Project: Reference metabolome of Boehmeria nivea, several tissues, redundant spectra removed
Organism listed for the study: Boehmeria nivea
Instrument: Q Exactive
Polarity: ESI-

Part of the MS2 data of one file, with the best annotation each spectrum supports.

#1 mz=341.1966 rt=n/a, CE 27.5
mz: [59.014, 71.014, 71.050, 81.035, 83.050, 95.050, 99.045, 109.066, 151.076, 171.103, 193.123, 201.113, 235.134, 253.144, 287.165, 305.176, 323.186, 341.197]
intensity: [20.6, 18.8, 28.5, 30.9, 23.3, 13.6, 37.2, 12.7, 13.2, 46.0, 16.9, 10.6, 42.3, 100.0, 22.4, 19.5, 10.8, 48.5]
label: ["C2H3O2-", "C3H3O2-", "C4H7O-", "C5H5O-", "C5H7O-", "C6H7O-", "C5H7O2-", "C7H9O-", "C9H11O2- (loss of C9H18O4)", "C9H15O3- (loss of C9H14O3)", "C12H17O2- (loss of C6H12O4)", "C10H17O4- (loss of C8H12O2)", "C14H19O3- (loss of C4H10O3)", "C14H21O4- (loss of C4H8O2)", null, null, "C18H27O5- (loss of H2O)", "precursor"]
Call: Ion C18H29O6-, likely [M-H]- of C18H30O6; structure open. Confidence 0.99.

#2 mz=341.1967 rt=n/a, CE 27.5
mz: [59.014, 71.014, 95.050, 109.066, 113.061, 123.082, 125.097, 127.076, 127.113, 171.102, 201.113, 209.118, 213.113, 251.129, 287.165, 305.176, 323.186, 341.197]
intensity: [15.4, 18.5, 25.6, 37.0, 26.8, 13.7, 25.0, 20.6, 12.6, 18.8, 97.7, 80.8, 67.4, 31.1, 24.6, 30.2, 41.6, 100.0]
label: ["C2H3O2-", "C3H3O2-", "C6H7O-", "C7H9O-", "C6H9O2-", "C8H11O-", "C8H13O-", "C7H11O2-", "C8H15O-", "C9H15O3- (loss of C9H14O3)", "C10H17O4- (loss of C8H12O2)", "C12H17O3- (loss of C6H12O3)", "C11H17O4- (loss of C7H12O2)", "C14H19O4- (loss of C4H10O2)", null, null, null, "precursor"]
Call: Ion C18H29O6-, likely [M-H]- of C18H30O6; structure open. Confidence 0.99.

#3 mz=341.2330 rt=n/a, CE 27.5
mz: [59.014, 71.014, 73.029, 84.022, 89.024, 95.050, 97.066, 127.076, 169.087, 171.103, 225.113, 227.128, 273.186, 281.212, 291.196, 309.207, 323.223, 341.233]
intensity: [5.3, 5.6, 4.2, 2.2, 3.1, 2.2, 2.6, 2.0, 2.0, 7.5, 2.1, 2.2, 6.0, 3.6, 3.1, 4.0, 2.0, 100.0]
label: ["C2H3O2-", "C3H3O2-", "C3H5O2-", null, "C3H5O3-", "C6H7O-", "C6H9O-", "C7H11O2-", "C9H13O3- (loss of C10H20O2)", "C9H15O3- (loss of C10H18O2)", null, null, null, "C17H29O3- (loss of C2H4O2)", null, "C18H29O4- (loss of CH4O)", "C19H31O4- (loss of H2O)", "precursor"]
Call: The ion is C19H33O5-. Confidence 1.00.

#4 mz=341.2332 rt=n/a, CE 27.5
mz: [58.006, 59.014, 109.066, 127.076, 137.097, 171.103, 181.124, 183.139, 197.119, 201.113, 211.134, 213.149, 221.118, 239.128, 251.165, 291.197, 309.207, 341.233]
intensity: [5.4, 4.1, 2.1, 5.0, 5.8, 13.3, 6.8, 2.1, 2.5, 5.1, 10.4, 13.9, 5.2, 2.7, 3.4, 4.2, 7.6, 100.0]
label: [null, "C2H3O2-", "C7H9O-", "C7H11O2-", "C9H13O-", "C9H15O3- (loss of C10H18O2)", "C11H17O2- (loss of C8H16O3)", "C11H19O2- (loss of C8H14O3)", "C11H17O3- (loss of C8H16O2)", "C10H17O4- (loss of C9H16O)", "C12H19O3- (loss of C7H14O2)", "C12H21O3- (loss of C7H12O2)", null, null, "C15H23O3- (loss of C4H10O2)", "C18H27O3- (loss of CH6O2)", "C18H29O4- (loss of CH4O)", "precursor"]
Call: Ion C19H33O5-, likely [M-H]- of C19H34O5; structure open. Confidence 0.98.

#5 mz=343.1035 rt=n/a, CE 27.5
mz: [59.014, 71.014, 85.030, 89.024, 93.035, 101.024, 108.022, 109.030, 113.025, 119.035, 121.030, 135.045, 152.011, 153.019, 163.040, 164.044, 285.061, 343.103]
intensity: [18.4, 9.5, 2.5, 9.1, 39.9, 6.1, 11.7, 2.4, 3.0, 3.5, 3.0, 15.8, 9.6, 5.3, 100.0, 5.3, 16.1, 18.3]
label: ["C2H3O2-", "C3H3O2-", null, "C3H5O3-", "C6H5O-", "C4H5O3-", "C6H4O2-•", null, null, null, null, "C8H7O2-", null, "C7H5O4- (loss of C8H14O5)", "C9H7O3- (loss of C6H12O6)", null, null, "precursor"]
Call: C15H19O9- fits the precursor and fragments; [M-H]- of C15H20O9. Structure not assigned.

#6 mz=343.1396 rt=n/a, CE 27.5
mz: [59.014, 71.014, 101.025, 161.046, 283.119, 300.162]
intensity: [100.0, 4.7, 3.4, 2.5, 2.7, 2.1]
label: ["C2H3O2-", "C3H3O2-", null, null, null, null]
Call: Ion C16H23O8-, likely [M-H]- of C16H24O8; structure open. Confidence 0.91.

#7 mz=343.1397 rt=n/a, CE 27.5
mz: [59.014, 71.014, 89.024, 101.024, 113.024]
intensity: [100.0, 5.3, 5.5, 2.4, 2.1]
label: ["C2H3O2-", "C3H3O2-", "C3H5O3-", null, null]
Call: The ion is C16H23O8-. Confidence 1.00.

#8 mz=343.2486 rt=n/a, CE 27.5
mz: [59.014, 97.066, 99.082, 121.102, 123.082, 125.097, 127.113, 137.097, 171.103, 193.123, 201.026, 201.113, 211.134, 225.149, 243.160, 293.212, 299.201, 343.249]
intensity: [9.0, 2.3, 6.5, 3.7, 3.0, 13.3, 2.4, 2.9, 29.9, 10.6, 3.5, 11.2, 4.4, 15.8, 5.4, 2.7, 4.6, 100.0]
label: ["C2H3O2-", "C6H9O-", "C6H11O-", "C9H13-", "C8H11O-", "C8H13O-", "C8H15O-", "C9H13O-", "C9H15O3- (loss of C10H20O2)", null, null, "C10H17O4- (loss of C9H18O)", "C12H19O3- (loss of C7H16O2)", null, "C13H23O4- (loss of C6H12O)", null, null, "precursor"]
Call: Ion C19H35O5-, likely [M-H]- of C19H36O5; structure open. Class: Fatty Acyls. Confidence 0.95.
Chance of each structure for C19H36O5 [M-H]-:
- 9,13-dihydroxy-12-methoxyoctadec-10-enoic acid, CCCCCC(O)C(C=CC(O)CCCCCCCC(=O)O)OC 0.30
- 9,13-dihydroxy-10-methoxyoctadec-11-enoic acid, CCCCCC(O)C=CC(OC)C(O)CCCCCCCC(=O)O 0.05
- 12,13-dihydroxy-11-methoxy-9-octadecenoic acid, CCCCCC(O)C(O)C(C=CCCCCCCCC(=O)O)OC 0.04
- other 0.61

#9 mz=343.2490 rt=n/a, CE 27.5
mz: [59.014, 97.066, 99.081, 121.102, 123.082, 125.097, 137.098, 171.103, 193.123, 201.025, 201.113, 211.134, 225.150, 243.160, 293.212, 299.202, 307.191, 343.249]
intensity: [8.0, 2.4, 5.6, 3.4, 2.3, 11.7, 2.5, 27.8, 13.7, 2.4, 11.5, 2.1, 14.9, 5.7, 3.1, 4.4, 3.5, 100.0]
label: ["C2H3O2-", "C6H9O-", "C6H11O-", "C9H13-", "C8H11O-", "C8H13O-", "C9H13O-", "C9H15O3- (loss of C10H20O2)", null, null, "C10H17O4- (loss of C9H18O)", "C12H19O3- (loss of C7H16O2)", "C13H21O3- (loss of C6H14O2)", "C13H23O4- (loss of C6H12O)", "C18H29O3- (loss of CH6O2)", null, null, "precursor"]
Call: Ion C19H35O5-, likely [M-H]- of C19H36O5; structure open. Class: Fatty Acyls. Confidence 0.95.
Chance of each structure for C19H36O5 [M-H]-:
- 9,13-dihydroxy-12-methoxyoctadec-10-enoic acid, CCCCCC(O)C(C=CC(O)CCCCCCCC(=O)O)OC 0.30
- 9,13-dihydroxy-10-methoxyoctadec-11-enoic acid, CCCCCC(O)C=CC(OC)C(O)CCCCCCCC(=O)O 0.05
- 12,13-dihydroxy-11-methoxy-9-octadecenoic acid, CCCCCC(O)C(O)C(C=CCCCCCCCC(=O)O)OC 0.04
- other 0.61

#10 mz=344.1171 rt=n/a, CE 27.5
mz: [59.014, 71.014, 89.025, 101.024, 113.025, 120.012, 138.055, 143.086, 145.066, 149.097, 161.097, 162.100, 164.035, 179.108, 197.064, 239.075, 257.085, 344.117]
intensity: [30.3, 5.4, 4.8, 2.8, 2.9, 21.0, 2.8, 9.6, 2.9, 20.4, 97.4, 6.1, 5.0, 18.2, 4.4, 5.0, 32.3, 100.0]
label: ["C2H3O2-", "C3H3O2-", "C3H5O3-", null, null, "C3H6NO2S-", null, "C11H11-", null, "C10H13O- (loss of C5H9NO5S)", "C11H13O- (loss of C4H9NO5S)", null, "C8H6NO3- (loss of C7H16O3S)", "C11H15O2- (loss of C4H7NO4S)", "C10H13O2S- (loss of C5H9NO4)", "C12H15O3S- (loss of C3H7NO3)", "C12H17O4S- (loss of C3H5NO2)", "precursor"]
Call: Ion C15H22NO6S-, likely [M-H]- of C15H23NO6S; structure open. Confidence 0.94.

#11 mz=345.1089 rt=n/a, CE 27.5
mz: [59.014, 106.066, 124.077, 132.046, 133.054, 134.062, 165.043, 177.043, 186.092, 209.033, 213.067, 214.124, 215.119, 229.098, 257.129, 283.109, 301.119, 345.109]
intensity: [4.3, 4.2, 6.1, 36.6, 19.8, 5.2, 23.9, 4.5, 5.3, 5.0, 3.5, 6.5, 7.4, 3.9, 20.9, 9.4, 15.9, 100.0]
label: ["C2H3O2-", "C7H8N-", "C7H10NO-", "C8H6NO-", "C8H7NO-•", "C8H8NO-", "C8H7NO3-•", "C9H7NO3-•", "C12H12NO- (loss of C5H5NO5)", "C9H7NO5-•", "C12H9N2O2- (loss of C5H8O4)", "C14H16NO- (loss of C3HNO5)", null, "C13H13N2O2- (loss of C4H4O4)", "C15H17N2O2- (loss of C2O4)", "C16H15N2O3- (loss of CH2O3)", null, "precursor"]
Call: Ion C17H17N2O6-, likely [M-H]- of C17H18N2O6; structure open. Confidence 0.98.

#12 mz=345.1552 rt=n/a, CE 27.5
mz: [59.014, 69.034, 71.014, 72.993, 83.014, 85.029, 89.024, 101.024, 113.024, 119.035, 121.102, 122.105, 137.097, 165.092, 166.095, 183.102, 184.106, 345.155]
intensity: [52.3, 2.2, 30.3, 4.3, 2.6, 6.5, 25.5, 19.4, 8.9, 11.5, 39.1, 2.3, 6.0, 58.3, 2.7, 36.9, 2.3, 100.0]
label: ["C2H3O2-", null, "C3H3O2-", "C2HO3-", "C4H3O2-", "C4H5O2-", "C3H5O3-", "C4H5O3-", "C5H5O3-", "C4H7O4-", "C9H13-", null, "C9H13O-", "C10H13O2- (loss of C6H12O6)", null, "C10H15O3- (loss of C6H10O5)", null, "precursor"]
Call: Ion C16H25O8-, likely [M-H]- of C16H26O8; structure open. Confidence 0.99.
